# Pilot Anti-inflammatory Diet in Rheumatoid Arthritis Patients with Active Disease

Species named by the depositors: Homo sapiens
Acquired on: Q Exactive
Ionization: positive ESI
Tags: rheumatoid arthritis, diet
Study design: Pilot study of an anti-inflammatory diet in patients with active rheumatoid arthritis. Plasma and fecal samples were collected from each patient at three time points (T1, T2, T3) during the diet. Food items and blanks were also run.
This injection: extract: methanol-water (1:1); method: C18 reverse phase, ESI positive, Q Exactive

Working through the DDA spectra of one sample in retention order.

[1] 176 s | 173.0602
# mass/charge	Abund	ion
90.904	8
115.055	65	C9H7+
117.070	5	C9H9+
131.930	10
143.049	52	C10H7O+
149.941	23
150.014	3
161.060	6
167.950	2
173.060	100	C11H9O2+ precursor
Annotation: The ion is C11H9O2+. Estimated probability 1.00.

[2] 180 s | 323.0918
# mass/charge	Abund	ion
135.044	11	C8H7O2+
137.023	84	C7H5O3+
151.040	20	C8H7O3+
186.068	45	C12H10O2+•
235.075	24	C16H11O2+
263.070	21	C17H11O3+
265.086	26	C17H13O3+
278.057	29
293.081	100	C18H13O4+
323.090	34	C19H15O5+ precursor
Annotation: The ion is C19H15O5+. Estimated probability 0.99.

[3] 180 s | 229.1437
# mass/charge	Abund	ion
57.034	16	C3H5O+
59.050	5	C3H7O+
67.055	56	C5H7+
95.086	9	C7H11+
109.102	100	C8H13+
119.086	7	C9H11+
137.096	6	C9H13O+
155.107	13	C9H15O2+
173.117	30	C9H17O3+
229.143	50	C12H21O4+ precursor
Annotation: Likely formula C12H20O4 ([M+H]+, ion C12H21O4+). Estimated probability 0.98.

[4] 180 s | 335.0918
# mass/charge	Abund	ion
173.060	11	C11H9O2+
185.060	15	C12H9O2+
219.080	18
247.076	30	C17H11O2+
275.071	15	C18H11O3+
277.086	49	C18H13O3+
282.052	10
305.081	81	C19H13O4+
320.069	9	C19H12O5+•
335.091	100	C20H15O5+ precursor
Annotation: The ion is C20H15O5+. Estimated probability 0.99.
Possible structures (probability): 4-Hydroxysesamin, OC1OC(c2ccc3c(c2)OCO3)C2COC(c3ccc4c(c3)OCO4)C12 as [M+H-2H2O]+ (18%); c1cc2c(cc1C1OCC3=C1COC3c1ccc3c(c1)OCO3)OCO2 as [M+H-H2O]+ (6%); OC1OCC(=Cc2ccc3c(c2)OCO3)C1=Cc1ccc2c(c1)OCO2 as [M+H-H2O]+ (in silico) (4%); other (72%)

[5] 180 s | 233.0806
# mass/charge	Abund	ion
129.070	27	C10H9+
135.044	52	C8H7O2+
157.065	46	C11H9O+
173.060	77	C11H9O2+
175.075	100	C11H11O2+
185.060	21	C12H9O2+
187.076	63	C12H11O2+
189.091	16	C12H13O2+
215.070	39	C13H11O3+
233.081	71	C13H13O4+ precursor
Annotation: Likely formula C13H12O4 ([M+H]+, ion C13H13O4+). Estimated probability 0.89.

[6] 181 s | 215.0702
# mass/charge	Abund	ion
55.019	8	C3H3O+
128.062	3
129.070	44	C10H9+
157.065	63	C11H9O+
173.060	8	C11H9O2+
185.060	100	C12H9O2+
186.068	21	C12H10O2+•
187.075	36	C12H11O2+
197.060	16	C13H9O2+
215.070	62	C13H11O3+ precursor
Annotation: The ion is C13H11O3+. Estimated probability 1.00.

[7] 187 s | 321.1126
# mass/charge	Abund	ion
203.087	13	C16H11+
231.080	29	C17H11O+
239.069	8
259.077	15	C18H11O2+
261.091	26	C18H13O2+
263.108	18	C18H15O2+
289.086	52	C19H13O3+
291.100	23
306.089	7	C19H14O4+•
321.112	100	C20H17O4+ precursor
Annotation: The ion is C20H17O4+. Estimated probability 1.00.

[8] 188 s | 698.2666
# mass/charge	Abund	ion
85.029	75	C4H5O2+
97.029	21	C5H5O2+
127.039	27	C6H7O3+
135.044	41	C8H7O2+
137.060	28	C8H9O2+
145.049	36	C6H9O4+
173.060	100	C11H9O2+
175.075	48	C11H11O2+
185.060	29	C12H9O2+
233.080	38
Annotation: Likely formula C32H40O16 ([M+NH4]+, ion C32H44NO16+). Likely class: Lignan glycosides. Estimated probability 0.99.
Possible structures for C32H40O16 [M+NH4]+ (probability): COc1cc(C2OCC3C(c4ccc5c(c4)OCO5)OCC23)ccc1OC1OC(COC2OC(CO)C(O)C(O)C2O)C(O)C(O)C1O (in silico) (7%); COc1cc(C2OCC3C(c4ccc5c(c4)OCO5)OCC23)ccc1OC1OC(CO)C(O)C(O)C1OC1OC(CO)C(O)C(O)C1O (in silico) (5%); other (88%)

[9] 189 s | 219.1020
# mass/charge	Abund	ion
129.070	14	C10H9+
131.086	20	C10H11+
141.070	13	C11H9+
157.065	13	C11H9O+
159.080	25	C11H11O+
169.064	12
174.068	37	C11H10O2+•
189.091	100	C12H13O2+
201.091	36	C13H13O2+
219.102	98	C13H15O3+ precursor
Annotation: The ion is C13H15O3+. Estimated probability 1.00.

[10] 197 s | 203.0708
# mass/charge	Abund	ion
81.034	8	C5H5O+
117.070	5	C9H9+
135.044	100	C8H7O2+
143.049	13	C10H7O+
145.065	19	C10H9O+
173.060	35	C11H9O2+
175.076	6	C11H11O2+
185.060	14	C12H9O2+
188.047	18	C11H8O3+•
203.070	50	C12H11O3+ precursor
Annotation: The ion is C12H11O3+. Likely class: Benzodioxoles. Estimated probability 0.99.

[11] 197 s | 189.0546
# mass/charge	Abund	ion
105.070	5	C8H9+
131.049	26	C9H7O+
133.065	5	C9H9O+
159.044	42	C10H7O2+
161.060	100	C10H9O2+
189.055	81	C11H9O3+ precursor
Annotation: The ion is C11H9O3+. Estimated probability 0.99.

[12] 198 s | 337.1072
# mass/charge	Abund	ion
185.060	11	C12H9O2+
219.081	13	C16H11O+
247.076	47	C17H11O2+
259.076	10	C18H11O2+
275.070	26	C18H11O3+
277.086	40	C18H13O3+
284.068	9
305.081	100	C19H13O4+
307.095	16
337.107	96	C20H17O5+ precursor
Annotation: The ion is C20H17O5+. Estimated probability 0.99.

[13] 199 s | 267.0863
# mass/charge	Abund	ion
91.925	8
97.029	16	C5H5O2+
147.045	18	C9H7O2+
153.055	54	C8H9O3+
177.055	100	C10H9O3+
203.070	11	C12H11O3+
205.050	13	C11H9O4+
207.066	19	C11H11O4+
231.065	13	C13H11O4+
267.087	21	C13H15O6+ precursor
Annotation: The ion is C13H15O6+. Estimated probability 0.95.

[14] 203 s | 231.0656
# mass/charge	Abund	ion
84.960	7
145.065	12	C10H9O+
173.060	16	C11H9O2+
175.040	5	C10H7O3+
175.076	5	C11H11O2+
185.060	5	C12H9O2+
189.054	11
201.054	17	C12H9O3+
203.071	9	C12H11O3+
231.065	100	C13H11O4+ precursor
Annotation: The ion is C13H11O4+. Estimated probability 0.99.
Possible structures (probability): 8a,9-dihydro-8H-[1]benzofuro[6,5-f][1,3]benzodioxol-7-one, O=C1CC2Cc3cc4c(cc3C=C2O1)OCO4 as [M+H]+ (6%); O=C1OCC2C1Cc1cc3c(cc1C2O)OCO3 as [M+H-H2O]+ (5%); other (89%)

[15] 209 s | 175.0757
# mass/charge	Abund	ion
92.901	2
115.055	10	C9H7+
117.070	3	C9H9+
129.070	1	C10H9+
143.049	4	C10H7O+
144.057	3	C10H8O+•
147.081	2	C10H11O+
151.937	4
160.052	28	C10H8O2+•
175.075	100	C11H11O2+ precursor
Annotation: The ion is C11H11O2+. Estimated probability 1.00.

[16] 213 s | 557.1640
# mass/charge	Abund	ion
162.029	11	C7H7NaO3+•
185.043	6	C6H10NaO5+
308.110	3
325.050	4
325.089	94	C13H18NaO8+
557.164	100	C26H30NaO12+ precursor
Annotation: Likely formula C26H30O12 ([M+Na]+, ion C26H30NaO12+). Estimated probability 0.98.
Possible structures for C26H30O12 [M+Na]+ (probability): COc1cc(OC2OCC3C(c4ccc5c(c4)OCO5)OCC23)ccc1OC1OC(CO)C(O)C(O)C1O (14%); other (86%)

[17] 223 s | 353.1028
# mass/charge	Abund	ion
135.044	14	C8H7O2+
137.024	29	C7H5O3+
151.039	54	C8H7O3+
185.060	100	C12H9O2+
186.068	15	C12H10O2+•
277.086	17	C18H13O3+
293.082	23	C18H13O4+
305.081	34	C19H13O4+
335.091	30
353.101	13	C20H17O6+ precursor
Annotation: The ion is C20H17O6+. Estimated probability 1.00.

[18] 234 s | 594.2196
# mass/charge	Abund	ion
81.034	10	C5H5O+
109.029	5	C6H5O2+
127.039	8	C6H7O3+
135.044	100	C8H7O2+
173.060	14	C11H9O2+
185.060	3
187.060	6
203.070	23	C12H11O3+
215.071	8	C13H11O3+
233.081	14	C13H13O4+
Annotation: Likely formula C28H32O13 ([M+NH4]+, ion C28H36NO13+). Estimated probability 0.95.

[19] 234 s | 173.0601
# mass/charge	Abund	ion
90.904	2
115.055	66	C9H7+
117.070	4	C9H9+
143.049	54	C10H7O+
149.941	6
161.060	6
173.060	100	C11H9O2+ precursor
Annotation: The ion is C11H9O2+. Estimated probability 1.00.

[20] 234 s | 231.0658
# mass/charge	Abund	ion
115.055	37	C9H7+
143.049	43	C10H7O+
160.052	14	C10H8O2+•
161.060	6	C10H9O2+
171.044	30	C11H7O2+
175.076	36	C11H11O2+
188.047	11	C11H8O3+•
199.039	7	C12H7O3+
203.070	100	C12H11O3+
231.065	81	C13H11O4+ precursor
Annotation: The ion is C13H11O4+. Estimated probability 1.00.

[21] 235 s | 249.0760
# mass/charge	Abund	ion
111.044	27	C6H7O2+
139.039	47	C7H7O3+
147.044	14	C9H7O2+
167.035	12	C8H7O4+
177.055	16	C10H9O3+
189.055	11	C11H9O3+
199.039	14	C12H7O3+
203.070	24	C12H11O3+
217.049	24
249.076	100	C13H13O5+ precursor
Annotation: Likely formula C13H12O5 ([M+H]+, ion C13H13O5+). Estimated probability 0.85.

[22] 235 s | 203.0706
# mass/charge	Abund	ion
115.054	13	C9H7+
117.070	7	C9H9+
135.044	100	C8H7O2+
143.049	13	C10H7O+
145.065	13	C10H9O+
173.060	23	C11H9O2+
175.076	12	C11H11O2+
185.060	13	C12H9O2+
188.047	17	C11H8O3+•
203.071	72	C12H11O3+ precursor
Annotation: The ion is C12H11O3+. Likely class: Benzodioxoles. Estimated probability 0.99.

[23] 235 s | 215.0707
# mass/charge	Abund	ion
84.961	15
129.070	50	C10H9+
157.065	87	C11H9O+
173.061	9	C11H9O2+
176.938	10
185.060	56	C12H9O2+
186.068	37	C12H10O2+•
187.076	62	C12H11O2+
197.060	20	C13H9O2+
215.071	100	C13H11O3+ precursor
Annotation: The ion is C13H11O3+. Estimated probability 1.00.

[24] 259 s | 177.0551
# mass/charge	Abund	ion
117.070	5
121.029	3
145.029	3
145.065	17
149.024	100	C8H5O3+
Annotation: The ion is C10H9O3+. Estimated probability 0.96.

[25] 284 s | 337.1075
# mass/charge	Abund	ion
135.044	100	C8H7O2+
173.060	19	C11H9O2+
185.060	29	C12H9O2+
215.070	18
237.054	20	C15H9O3+
261.091	34	C18H13O2+
267.065	49	C16H11O4+
289.086	70	C19H13O3+
319.096	32	C20H15O4+
337.107	32	C20H17O5+ precursor
Annotation: Level 2: Sesamin | C20H18O6 | [M+H-H2O]+ | c1cc2c(cc1C1OCC3C(c4ccc5c(c4)OCO5)OCC13)OCO2. Belongs to Lignans, neolignans and related compounds > Furanoid lignans.

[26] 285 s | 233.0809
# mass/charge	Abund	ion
115.054	7	C9H7+
135.044	4	C8H7O2+
143.049	33	C10H7O+
145.065	23	C10H9O+
173.060	100	C11H9O2+
185.060	52	C12H9O2+
Annotation: The ion is C13H13O4+. Estimated probability 0.99.
Possible structures (probability): O=C1CC2Cc3cc4c(cc3CC2O1)OCO4 as [M+H]+ (10%); O=C1CCC(C=Cc2ccc3c(c2)OCO3)O1 as [M+H]+ (in silico) (9%); Samin, OC1OCC2C(c3ccc4c(c3)OCO4)OCC12 as [M+H-H2O]+ (5%); 5-(1,3-benzodioxol-5-yl)-3-methylpenta-2,4-dienoic acid, CC(C=Cc1ccc2c(c1)OCO2)=CC(=O)O as [M+H]+ (4%); other (72%)

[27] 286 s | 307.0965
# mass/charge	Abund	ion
135.044	85	C8H7O2+
185.060	31	C12H9O2+
219.080	36	C16H11O+
231.080	9	C17H11O+
247.075	41	C17H11O2+
249.091	58	C17H13O2+
262.062	12	C17H10O3+•
277.086	100	C18H13O3+
289.086	21	C19H13O3+
307.096	76	C19H15O4+ precursor
Annotation: The ion is C19H15O4+. Estimated probability 0.99.

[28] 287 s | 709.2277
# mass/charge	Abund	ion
135.044	43	C8H7O2+
143.049	10	C10H7O+
145.065	13	C10H9O+
173.060	100	C11H9O2+
185.060	32	C12H9O2+
187.075	5	C12H11O2+
190.244	5
200.061	4
203.070	22	C12H11O3+
233.080	8
Annotation: The ion is C40H37O12+. Estimated probability 1.00.
Possible structures for C20H18O6 [2M+H]+ (probability): Sesamin, c1cc2c(cc1C1OCC3C(c4ccc5c(c4)OCO5)OCC13)OCO2 (30%); other (70%)

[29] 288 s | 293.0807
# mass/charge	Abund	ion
52.039	5
57.920	7
65.004	8
135.045	9	C8H7O2+
135.080	9
235.076	27	C16H11O2+
253.761	9
263.071	44	C17H11O3+
293.081	100	C18H13O4+ precursor
Annotation: The ion is C18H13O4+. Estimated probability 0.98.
Possible structures for C18H12O4 [M+H]+ (probability): 3-(1,3-benzodioxol-5-ylmethylidene)-5-phenylfuran-2-one, O=C1OC(c2ccccc2)=CC1=Cc1ccc2c(c1)OCO2 (11%); Cc1ccc2c(c1)Oc1c(ccc3cc4c(cc13)OCO4)O2 (4%); other (85%)

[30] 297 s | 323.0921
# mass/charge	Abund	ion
137.023	90	C7H5O3+
151.039	16	C8H7O3+
185.061	12	C12H9O2+
186.068	47	C12H10O2+•
235.076	26	C16H11O2+
263.070	22	C17H11O3+
265.086	36	C17H13O3+
278.057	33	C17H10O4+•
293.081	100	C18H13O4+
323.092	48	C19H15O5+ precursor
Annotation: The ion is C19H15O5+. Estimated probability 0.99.
